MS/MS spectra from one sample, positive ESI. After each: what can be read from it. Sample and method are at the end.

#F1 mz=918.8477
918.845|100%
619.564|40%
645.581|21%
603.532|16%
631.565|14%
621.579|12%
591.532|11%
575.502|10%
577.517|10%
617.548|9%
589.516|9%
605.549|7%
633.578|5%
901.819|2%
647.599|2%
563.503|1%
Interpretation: [M+NH4]+ of TG 55:2, C58H108O6 (rule-based lipid annotation). tR 659 s.
Peak formulas, by exact mass: 575.502 = C37H67O4+ | 577.517 = C37H69O4+ | 589.516 = C38H69O4+ | 591.532 = C38H71O4+ | 603.532 = C39H71O4+ | 605.549 = C39H73O4+ | 617.548 = C40H73O4+ | 619.564 = C40H75O4+ | 621.579 = C40H77O4+ | 631.565 = C41H75O4+ | 633.578 = C41H77O4+ | 645.581 = C42H77O4+ | 647.599 = C42H79O4+ | 901.819 = C58H109O6+ loss of NH3 | 918.845 = precursor

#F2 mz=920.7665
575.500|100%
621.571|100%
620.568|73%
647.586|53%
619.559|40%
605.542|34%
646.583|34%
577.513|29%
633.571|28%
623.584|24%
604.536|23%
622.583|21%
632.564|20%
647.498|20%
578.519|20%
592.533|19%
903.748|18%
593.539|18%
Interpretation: The ion is C57H103NNaO6+. Another ion of the same compound would help confirm this. Confidence 0.95. tR 659 s.
Peak formulas, by exact mass: 592.533 = C37H70NO4+ | 605.542 = C38H71NO4+• | 632.564 = C40H74NO4+ | 633.571 = C40H75NO4+• | 647.498 = C41H68NaO4+

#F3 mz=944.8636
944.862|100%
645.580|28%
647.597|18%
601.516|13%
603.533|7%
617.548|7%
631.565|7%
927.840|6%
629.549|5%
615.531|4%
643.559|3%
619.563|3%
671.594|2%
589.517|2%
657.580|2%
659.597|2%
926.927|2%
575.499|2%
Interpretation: Level 3: TG 57:3 | C60H110O6 | [M+NH4]+. tR 659 s.
Peak formulas, by exact mass: 589.517 = C38H69O4+ | 603.533 = C39H71O4+ | 615.531 = C40H71O4+ | 617.548 = C40H73O4+ | 619.563 = C40H75O4+ | 629.549 = C41H73O4+ | 631.565 = C41H75O4+ | 645.580 = C42H77O4+ | 647.597 = C42H79O4+ | 657.580 = C43H77O4+ | 659.597 = C43H79O4+ | 671.594 = C44H79O4+ | 927.840 = C60H111O6+ loss of NH3 | 944.862 = precursor

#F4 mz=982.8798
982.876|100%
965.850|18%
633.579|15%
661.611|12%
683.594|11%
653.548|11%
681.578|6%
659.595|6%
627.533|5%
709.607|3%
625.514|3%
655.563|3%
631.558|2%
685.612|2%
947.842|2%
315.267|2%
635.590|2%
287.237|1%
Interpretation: Lipid: TG 60:5 (C63H112O6, [M+NH4]+). tR 659 s.
Peak formulas, by exact mass: 287.237 = C20H31O+ | 315.267 = C22H35O+ | 627.533 = C41H71O4+ | 631.558 = C40H73NO4+• | 633.579 = C41H77O4+ | 653.548 = C43H73O4+ | 655.563 = C43H75O4+ | 659.595 = C43H79O4+ | 661.611 = C43H81O4+ | 681.578 = C45H77O4+ | 683.594 = C45H79O4+ | 685.612 = C45H81O4+ | 947.842 = C63H111O5+ loss of H2O + NH3 | 965.850 = C63H113O6+ loss of NH3 | 982.876 = precursor

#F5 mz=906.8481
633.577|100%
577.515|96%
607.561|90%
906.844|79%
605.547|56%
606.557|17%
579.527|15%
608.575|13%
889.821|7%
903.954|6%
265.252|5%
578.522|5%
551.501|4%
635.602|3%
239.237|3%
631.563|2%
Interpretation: triacylglycerol; TG 54:1; C57H108O6; [M+NH4]+. tR 661 s.
Peak formulas, by exact mass: 265.252 = C18H33O+ | 889.821 = C57H109O6+ loss of NH3 | 906.844 = precursor

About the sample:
Run type: pooled QC
Method: QTOF positive mode
Study: Metabolomics Workbench ST000683 - GNPS - Untargeted Lipidomics for hepatic lipid profile wild type versus knockout
MassIVE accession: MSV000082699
